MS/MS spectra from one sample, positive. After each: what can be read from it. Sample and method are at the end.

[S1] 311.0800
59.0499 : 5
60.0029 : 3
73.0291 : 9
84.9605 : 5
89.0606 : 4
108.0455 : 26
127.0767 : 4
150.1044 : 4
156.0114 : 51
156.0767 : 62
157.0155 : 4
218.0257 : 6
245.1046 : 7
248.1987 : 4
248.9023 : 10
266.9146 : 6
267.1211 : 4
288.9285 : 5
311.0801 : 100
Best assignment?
Tentative: Sulfadimethoxine (C12H14N4O4S, [M+H]+), COc1cc(NS(=O)(=O)c2ccc(N)cc2)nc(OC)n1, or a close isomer. tR 2.9 min.
Peak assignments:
  311.0801: precursor
  245.1046: C12H13N4O2+ (loss of H2O2S)
  156.0767: C6H10N3O2+ (loss of C6H5NO2S)
  156.0114: C6H6NO2S+ (loss of C6H9N3O2)
  108.0455: C6H6NO+

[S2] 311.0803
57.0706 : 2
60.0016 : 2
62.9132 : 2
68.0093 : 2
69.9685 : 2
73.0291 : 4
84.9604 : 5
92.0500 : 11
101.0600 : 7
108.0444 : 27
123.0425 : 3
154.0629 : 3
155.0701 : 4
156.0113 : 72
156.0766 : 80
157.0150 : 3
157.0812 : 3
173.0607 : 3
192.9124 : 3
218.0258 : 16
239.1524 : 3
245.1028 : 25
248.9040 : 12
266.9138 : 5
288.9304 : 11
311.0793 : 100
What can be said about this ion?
Sulfadimethoxine, C12H14N4O4S, [M+H]+, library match (level 2). SMILES COc1cc(NS(=O)(=O)c2ccc(N)cc2)nc(OC)n1 The spectrum does not separate it from Sulfadoxine (COc1ncnc(NS(=O)(=O)c2ccc(N)cc2)c1OC). (Benzenoids > Benzene and substituted derivatives). tR 3.1 min.
Peak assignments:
  311.0793: precursor
  245.1028: C12H13N4O2+ (loss of H2O2S)
  156.0766: C6H10N3O2+ (loss of C6H5NO2S)
  156.0113: C6H6NO2S+ (loss of C6H9N3O2)
  155.0701: C8H11O3+ (loss of C4H4N4OS)
  108.0444: C6H6NO+
  92.0500: C6H6N+

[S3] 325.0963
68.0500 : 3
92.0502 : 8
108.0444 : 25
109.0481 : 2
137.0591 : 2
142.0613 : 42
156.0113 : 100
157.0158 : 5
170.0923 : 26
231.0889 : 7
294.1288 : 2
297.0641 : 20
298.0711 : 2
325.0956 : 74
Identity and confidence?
C13H17N4O4S+; most likely C13H16N4O4S as [M+H]+. No structure assigned. Confidence 1.00. tR 3.4 min.
Chance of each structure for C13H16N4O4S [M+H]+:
  0.09 CCOc1nc(NS(=O)(=O)c2ccc(N)cc2)cc(OC)n1 (in silico)
  0.05 CCOc1cc(NS(=O)(=O)c2ccc(N)cc2)nc(OC)n1 (in silico)
  0.03 CCOc1cc(OC)nc(NS(=O)(=O)c2ccc(N)cc2)n1 (in silico)
  0.83 none of these
Peak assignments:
  325.0956: precursor
  297.0641: C11H13N4O4S+ (loss of C2H4)
  170.0923: C7H12N3O2+ (loss of C6H5NO2S)
  156.0113: C6H6NO2S+ (loss of C7H11N3O2)
  142.0613: C5H8N3O2+ (loss of C8H9NO2S)
  108.0444: C6H6NO+
  92.0502: C6H6N+

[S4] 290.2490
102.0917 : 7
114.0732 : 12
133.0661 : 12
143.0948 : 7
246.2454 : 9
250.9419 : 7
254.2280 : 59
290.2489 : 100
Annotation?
Not annotated. tR 3.5 min.

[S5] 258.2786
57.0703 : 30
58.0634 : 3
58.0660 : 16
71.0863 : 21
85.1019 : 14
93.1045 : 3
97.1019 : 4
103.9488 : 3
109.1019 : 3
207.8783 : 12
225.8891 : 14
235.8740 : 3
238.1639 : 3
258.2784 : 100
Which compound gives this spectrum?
Composition C16H36NO+; not identified further. Confidence 1.00. tR 5.1 min.
Chance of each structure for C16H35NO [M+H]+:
  0.13 hexadecyl(oxido)azanium, CCCCCCCCCCCCCCCC[NH2+][O-]
  0.87 none of these
Peak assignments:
  258.2784: precursor
  109.1019: C8H13+ (loss of C8H23NO)
  97.1019: C7H13+ (loss of C9H23NO)
  85.1019: C6H13+ (loss of C10H23NO)
  71.0863: C5H11+ (loss of C11H25NO)
  58.0660: C3H8N+
  57.0703: C4H9+

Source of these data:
Mass spectrometer: Q Exactive
Run type: blank
Method: C18 RP-UHPLC, positive mode, Q Exactive
Data set: ONR HumanStudy
